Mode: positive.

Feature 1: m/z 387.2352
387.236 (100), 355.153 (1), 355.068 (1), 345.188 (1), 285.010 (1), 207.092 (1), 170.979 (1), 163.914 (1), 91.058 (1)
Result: Not annotated. Eluted at 1359 s.

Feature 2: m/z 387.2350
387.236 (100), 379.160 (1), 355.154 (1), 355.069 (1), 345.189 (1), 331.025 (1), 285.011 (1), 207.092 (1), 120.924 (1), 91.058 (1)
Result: No annotation. Eluted at 1348 s.

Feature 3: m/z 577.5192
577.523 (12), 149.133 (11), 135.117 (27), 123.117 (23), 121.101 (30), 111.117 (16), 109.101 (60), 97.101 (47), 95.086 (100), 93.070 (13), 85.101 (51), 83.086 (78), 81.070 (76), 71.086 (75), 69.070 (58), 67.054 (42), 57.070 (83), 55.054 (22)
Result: Composition C37H69O4+; not identified further. Class: Glycerolipids. Eluted at 1370 s.
Peak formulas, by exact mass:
55.054: C4H7+
57.070: C4H9+
67.054: C5H7+
69.070: C5H9+
71.086: C5H11+
81.070: C6H9+
83.086: C6H11+
85.101: C6H13+
93.070: C7H9+
95.086: C7H11+
97.101: C7H13+
109.101: C8H13+
111.117: C8H15+
121.101: C9H13+
123.117: C9H15+
135.117: C10H15+
149.133: C11H17+
577.523: precursor

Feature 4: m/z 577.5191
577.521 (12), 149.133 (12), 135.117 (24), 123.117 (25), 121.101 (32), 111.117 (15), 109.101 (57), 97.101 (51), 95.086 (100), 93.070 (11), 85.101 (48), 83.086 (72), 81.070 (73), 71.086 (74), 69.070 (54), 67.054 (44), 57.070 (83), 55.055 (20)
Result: Composition C37H69O4+; not identified further. Class: Glycerolipids. Eluted at 1327 s.
Peak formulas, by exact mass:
55.055: C4H7+
57.070: C4H9+
67.054: C5H7+
69.070: C5H9+
71.086: C5H11+
81.070: C6H9+
83.086: C6H11+
85.101: C6H13+
93.070: C7H9+
95.086: C7H11+
97.101: C7H13+
109.101: C8H13+
111.117: C8H15+
121.101: C9H13+
123.117: C9H15+
135.117: C10H15+
149.133: C11H17+
577.521: precursor

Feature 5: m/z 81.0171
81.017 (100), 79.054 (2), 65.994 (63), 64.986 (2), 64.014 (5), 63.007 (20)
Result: No annotation. Eluted at 1326 s.

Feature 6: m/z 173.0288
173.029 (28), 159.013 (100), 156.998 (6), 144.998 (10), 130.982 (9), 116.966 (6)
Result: Unknown. Eluted at 1278 s.

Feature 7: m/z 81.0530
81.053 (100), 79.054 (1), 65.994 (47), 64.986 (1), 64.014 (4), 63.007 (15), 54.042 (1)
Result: Unknown. Eluted at 1360 s.

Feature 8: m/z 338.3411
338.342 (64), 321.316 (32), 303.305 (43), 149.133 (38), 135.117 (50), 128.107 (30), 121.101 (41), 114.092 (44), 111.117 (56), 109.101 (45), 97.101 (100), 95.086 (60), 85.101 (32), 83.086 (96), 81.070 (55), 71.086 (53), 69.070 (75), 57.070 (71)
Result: FA 22:1 amide, C22H43NO, [M+H]+ (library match). Eluted at 1266 s.
Peak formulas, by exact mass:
57.070: C4H9+
69.070: C5H9+
71.086: C5H11+
81.070: C6H9+
83.086: C6H11+
85.101: C6H13+
95.086: C7H11+
97.101: C7H13+
109.101: C8H13+
111.117: C8H15+
114.092: C6H12NO+
121.101: C9H13+
128.107: C7H14NO+
135.117: C10H15+
149.133: C11H17+
303.305: C22H39+ (H2O + NH3 lost)
321.316: C22H41O+ (NH3 lost)
338.342: precursor

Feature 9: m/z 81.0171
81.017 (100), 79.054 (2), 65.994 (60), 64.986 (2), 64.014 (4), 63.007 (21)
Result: No annotation. Eluted at 1260 s.

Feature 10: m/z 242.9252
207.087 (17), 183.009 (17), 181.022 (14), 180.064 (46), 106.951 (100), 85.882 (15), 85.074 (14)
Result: Not annotated. Eluted at 1376 s.

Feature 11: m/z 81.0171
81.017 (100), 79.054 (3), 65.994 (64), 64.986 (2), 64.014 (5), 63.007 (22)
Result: Not annotated. Eluted at 1337 s.

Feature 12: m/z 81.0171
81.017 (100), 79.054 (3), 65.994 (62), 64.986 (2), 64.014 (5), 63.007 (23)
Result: No annotation. Eluted at 1294 s.

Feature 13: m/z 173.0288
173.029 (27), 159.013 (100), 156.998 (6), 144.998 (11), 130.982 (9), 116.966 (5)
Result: Unknown. Eluted at 1299 s.

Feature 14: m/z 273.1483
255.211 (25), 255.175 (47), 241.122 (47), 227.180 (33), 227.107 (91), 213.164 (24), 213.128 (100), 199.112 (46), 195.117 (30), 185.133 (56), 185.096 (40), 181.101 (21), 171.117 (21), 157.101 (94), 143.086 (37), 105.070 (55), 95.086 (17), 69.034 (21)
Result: Composition C17H21O3+; not identified further. Eluted at 1153 s.
Peak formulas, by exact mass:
69.034: C4H5O+
95.086: C7H11+
105.070: C8H9+
143.086: C11H11+
157.101: C12H13+
171.117: C13H15+
181.101: C14H13+ (C3H8O3 lost)
185.096: C13H13O+ (C4H8O2 lost)
185.133: C14H17+ (C3H4O3 lost)
195.117: C15H15+ (C2H6O3 lost)
199.112: C14H15O+ (C3H6O2 lost)
213.128: C15H17O+ (C2H4O2 lost)
227.107: C15H15O2+ (C2H6O lost)
241.122: C16H17O2+ (CH4O lost)

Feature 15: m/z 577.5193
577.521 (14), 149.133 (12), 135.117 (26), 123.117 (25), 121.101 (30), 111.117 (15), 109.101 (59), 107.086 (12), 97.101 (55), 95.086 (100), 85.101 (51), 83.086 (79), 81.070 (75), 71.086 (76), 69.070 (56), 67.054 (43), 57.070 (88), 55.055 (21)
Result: Composition C37H69O4+; not identified further. Class: Glycerolipids. Eluted at 1349 s.
Peak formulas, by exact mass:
55.055: C4H7+
57.070: C4H9+
67.054: C5H7+
69.070: C5H9+
71.086: C5H11+
81.070: C6H9+
83.086: C6H11+
85.101: C6H13+
95.086: C7H11+
97.101: C7H13+
107.086: C8H11+
109.101: C8H13+
111.117: C8H15+
121.101: C9H13+
123.117: C9H15+
135.117: C10H15+
149.133: C11H17+
577.521: precursor

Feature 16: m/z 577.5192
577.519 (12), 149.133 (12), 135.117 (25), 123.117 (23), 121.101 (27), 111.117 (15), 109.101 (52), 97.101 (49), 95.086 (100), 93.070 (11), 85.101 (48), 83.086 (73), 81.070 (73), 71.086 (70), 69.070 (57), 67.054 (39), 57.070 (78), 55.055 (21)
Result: Composition C37H69O4+; not identified further. Class: Glycerolipids. Eluted at 1359 s.
Peak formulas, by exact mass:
55.055: C4H7+
57.070: C4H9+
67.054: C5H7+
69.070: C5H9+
71.086: C5H11+
81.070: C6H9+
83.086: C6H11+
85.101: C6H13+
93.070: C7H9+
95.086: C7H11+
97.101: C7H13+
109.101: C8H13+
111.117: C8H15+
121.101: C9H13+
123.117: C9H15+
135.117: C10H15+
149.133: C11H17+
577.519: precursor

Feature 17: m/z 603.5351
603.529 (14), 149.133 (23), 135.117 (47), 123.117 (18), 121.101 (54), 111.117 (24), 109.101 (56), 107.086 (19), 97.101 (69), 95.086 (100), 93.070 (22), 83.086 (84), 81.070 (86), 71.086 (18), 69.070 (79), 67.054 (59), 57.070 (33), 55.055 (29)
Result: Likely formula C39H72O5 ([M+H-H2O]+, ion C39H71O4+). Class: Glycerolipids. Eluted at 1328 s.
Peak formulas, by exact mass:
55.055: C4H7+
57.070: C4H9+
67.054: C5H7+
69.070: C5H9+
71.086: C5H11+
81.070: C6H9+
83.086: C6H11+
93.070: C7H9+
95.086: C7H11+
97.101: C7H13+
107.086: C8H11+
109.101: C8H13+
111.117: C8H15+
121.101: C9H13+
123.117: C9H15+
135.117: C10H15+
149.133: C11H17+
603.529: precursor

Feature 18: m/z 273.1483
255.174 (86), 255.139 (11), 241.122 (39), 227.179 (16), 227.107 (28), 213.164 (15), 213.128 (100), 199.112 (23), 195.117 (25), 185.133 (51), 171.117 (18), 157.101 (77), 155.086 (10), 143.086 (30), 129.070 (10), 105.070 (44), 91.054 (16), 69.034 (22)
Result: Composition C17H21O3+; not identified further. Eluted at 1142 s.
Peak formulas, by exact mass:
69.034: C4H5O+
91.054: C7H7+
105.070: C8H9+
129.070: C10H9+
143.086: C11H11+
155.086: C12H11+
157.101: C12H13+
171.117: C13H15+
185.133: C14H17+ (C3H4O3 lost)
195.117: C15H15+ (C2H6O3 lost)
199.112: C14H15O+ (C3H6O2 lost)
213.128: C15H17O+ (C2H4O2 lost)
227.107: C15H15O2+ (C2H6O lost)
241.122: C16H17O2+ (CH4O lost)
255.139: C17H19O2+ (H2O lost)

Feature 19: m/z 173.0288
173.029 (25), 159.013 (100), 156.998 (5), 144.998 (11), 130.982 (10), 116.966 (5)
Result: Not annotated. Eluted at 1310 s.

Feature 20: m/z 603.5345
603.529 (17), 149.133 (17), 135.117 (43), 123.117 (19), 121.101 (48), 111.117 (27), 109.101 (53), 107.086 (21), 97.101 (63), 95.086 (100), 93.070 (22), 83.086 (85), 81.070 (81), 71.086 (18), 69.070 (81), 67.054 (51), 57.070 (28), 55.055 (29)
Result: Likely formula C39H72O5 ([M+H-H2O]+, ion C39H71O4+). Class: Glycerolipids. Eluted at 1343 s.
Peak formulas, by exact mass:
55.055: C4H7+
57.070: C4H9+
67.054: C5H7+
69.070: C5H9+
71.086: C5H11+
81.070: C6H9+
83.086: C6H11+
93.070: C7H9+
95.086: C7H11+
97.101: C7H13+
107.086: C8H11+
109.101: C8H13+
111.117: C8H15+
121.101: C9H13+
123.117: C9H15+
135.117: C10H15+
149.133: C11H17+
603.529: precursor

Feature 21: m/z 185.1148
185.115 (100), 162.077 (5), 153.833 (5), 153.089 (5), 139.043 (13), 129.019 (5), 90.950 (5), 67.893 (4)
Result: No annotation. Eluted at 1320 s.

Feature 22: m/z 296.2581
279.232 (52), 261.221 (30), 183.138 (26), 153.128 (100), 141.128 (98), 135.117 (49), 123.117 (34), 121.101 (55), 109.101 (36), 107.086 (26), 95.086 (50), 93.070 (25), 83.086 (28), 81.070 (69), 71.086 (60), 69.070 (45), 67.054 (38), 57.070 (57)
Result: Composition C18H34NO2+; not identified further. Eluted at 1167 s.
Peak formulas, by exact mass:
57.070: C4H9+
67.054: C5H7+
69.070: C5H9+
71.086: C5H11+
81.070: C6H9+
83.086: C6H11+
93.070: C7H9+
95.086: C7H11+
107.086: C8H11+
109.101: C8H13+
121.101: C9H13+
123.117: C9H15+
135.117: C10H15+
141.128: C9H17O+
153.128: C10H17O+
183.138: C11H19O2+
261.221: C18H29O+ (H2O + NH3 lost)
279.232: C18H31O2+ (NH3 lost)

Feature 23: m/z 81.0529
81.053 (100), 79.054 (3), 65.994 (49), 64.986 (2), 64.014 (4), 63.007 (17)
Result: No confident match or formula. Eluted at 1301 s.

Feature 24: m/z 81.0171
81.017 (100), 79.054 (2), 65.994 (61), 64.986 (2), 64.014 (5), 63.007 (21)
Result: Unassigned. Eluted at 1272 s.

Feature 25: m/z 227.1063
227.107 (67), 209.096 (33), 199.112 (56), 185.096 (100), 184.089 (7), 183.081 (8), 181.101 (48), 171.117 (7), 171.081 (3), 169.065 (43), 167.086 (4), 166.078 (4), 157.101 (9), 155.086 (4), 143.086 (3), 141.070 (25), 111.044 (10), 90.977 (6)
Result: Composition C15H15O2+; not identified further. Eluted at 1149 s.
Peak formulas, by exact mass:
111.044: C6H7O2+
141.070: C11H9+ (C4H6O2 lost)
155.086: C12H11+ (C3H4O2 lost)
157.101: C12H13+ (C3H2O2 lost)
169.065: C12H9O+ (C3H6O lost)
171.117: C13H15+ (C2O2 lost)
181.101: C14H13+ (CH2O2 lost)
183.081: C13H11O+ (C2H4O lost)
185.096: C13H13O+ (C2H2O lost)
199.112: C14H15O+ (CO lost)
209.096: C15H13O+ (H2O lost)
227.107: precursor

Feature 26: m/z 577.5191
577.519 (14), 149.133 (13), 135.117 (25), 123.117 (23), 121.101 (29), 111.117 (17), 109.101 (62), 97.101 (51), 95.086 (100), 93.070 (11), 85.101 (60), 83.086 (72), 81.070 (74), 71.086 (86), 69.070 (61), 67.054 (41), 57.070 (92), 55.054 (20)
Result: Composition C37H69O4+; not identified further. Class: Glycerolipids. Eluted at 1305 s.
Peak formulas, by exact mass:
55.054: C4H7+
57.070: C4H9+
67.054: C5H7+
69.070: C5H9+
71.086: C5H11+
81.070: C6H9+
83.086: C6H11+
85.101: C6H13+
93.070: C7H9+
95.086: C7H11+
97.101: C7H13+
109.101: C8H13+
111.117: C8H15+
121.101: C9H13+
123.117: C9H15+
135.117: C10H15+
149.133: C11H17+
577.519: precursor

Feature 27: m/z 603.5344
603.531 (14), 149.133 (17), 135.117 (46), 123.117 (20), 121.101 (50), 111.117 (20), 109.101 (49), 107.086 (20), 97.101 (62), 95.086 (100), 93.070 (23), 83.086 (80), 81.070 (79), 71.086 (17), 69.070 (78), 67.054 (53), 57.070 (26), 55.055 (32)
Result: Likely formula C39H72O5 ([M+H-H2O]+, ion C39H71O4+). Class: Glycerolipids. Eluted at 1366 s.
Peak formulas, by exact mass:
55.055: C4H7+
57.070: C4H9+
67.054: C5H7+
69.070: C5H9+
71.086: C5H11+
81.070: C6H9+
83.086: C6H11+
93.070: C7H9+
95.086: C7H11+
97.101: C7H13+
107.086: C8H11+
109.101: C8H13+
111.117: C8H15+
121.101: C9H13+
123.117: C9H15+
135.117: C10H15+
149.133: C11H17+
603.531: precursor

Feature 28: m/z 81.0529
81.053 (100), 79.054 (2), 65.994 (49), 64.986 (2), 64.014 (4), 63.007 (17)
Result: Unknown. Eluted at 1370 s.

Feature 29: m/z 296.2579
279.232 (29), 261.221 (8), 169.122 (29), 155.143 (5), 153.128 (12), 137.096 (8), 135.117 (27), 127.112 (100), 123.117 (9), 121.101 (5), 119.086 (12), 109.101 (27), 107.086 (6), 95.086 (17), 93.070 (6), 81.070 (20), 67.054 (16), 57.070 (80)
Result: Composition C18H34NO2+; not identified further. Eluted at 1156 s.
Peak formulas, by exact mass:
57.070: C4H9+
67.054: C5H7+
81.070: C6H9+
93.070: C7H9+
95.086: C7H11+
107.086: C8H11+
109.101: C8H13+
119.086: C9H11+
121.101: C9H13+
123.117: C9H15+
127.112: C8H15O+
135.117: C10H15+
137.096: C9H13O+
153.128: C10H17O+
155.143: C10H19O+
169.122: C10H17O2+
261.221: C18H29O+ (H2O + NH3 lost)
279.232: C18H31O2+ (NH3 lost)

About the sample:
Instrument: Q Exactive HF
Run details: material: river surface water; setting: river, Luxembourg monitoring; extract: solid-phase extraction (HLB disk), acetonitrile/water 10:90; method: LC-HRMS Q Exactive HF, positive mode
Project: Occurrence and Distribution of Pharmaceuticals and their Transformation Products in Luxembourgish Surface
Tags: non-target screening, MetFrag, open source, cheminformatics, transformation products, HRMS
